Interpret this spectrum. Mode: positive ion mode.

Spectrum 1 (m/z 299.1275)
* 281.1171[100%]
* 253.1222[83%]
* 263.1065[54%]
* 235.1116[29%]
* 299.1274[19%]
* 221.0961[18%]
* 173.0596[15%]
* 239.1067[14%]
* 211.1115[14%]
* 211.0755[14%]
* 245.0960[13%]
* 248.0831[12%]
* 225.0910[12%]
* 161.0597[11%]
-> Ion C18H19O4+, likely [M+H]+ of C18H18O4; structure open. (p = 0.82). tR 313 s.
Chance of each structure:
- 0.36 7C-Aglycone, CC(=CCC1=C(C)C(=O)c2ccccc2C1=O)CCC(=O)O as [M+H]+
- 0.17 CC1=C(CCC2(C)CCC(=O)O2)C(=O)c2ccccc2C1=O as [M+H]+
- 0.05 CC1=C(CCC(C)(O)CCC(=O)O)C(=O)c2ccccc2C1=O as [M+H-H2O]+
- 0.04 CC1=COC2c3ccc4c(c3C(=O)C(=O)C12)CCCC4(C)O as [M+H]+
- 0.38 none of these
Assigned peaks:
- 299.1274 C18H19O4+ precursor
- 281.1171 C18H17O3+
- 263.1065 C18H15O2+
- 253.1222 C17H17O2+
- 248.0831 C17H12O2+•
- 245.0960 C18H13O+
- 239.1067 C16H15O2+
- 235.1116 C17H15O+
- 225.0910 C15H13O2+
- 221.0961 C16H13O+
- 211.1115 C15H15O+
- 211.0755 C14H11O2+
- 173.0596 C11H9O2+
- 161.0597 C10H9O2+

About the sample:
Source given for the study: environmental samples
MS platform: Q Exactive
Method: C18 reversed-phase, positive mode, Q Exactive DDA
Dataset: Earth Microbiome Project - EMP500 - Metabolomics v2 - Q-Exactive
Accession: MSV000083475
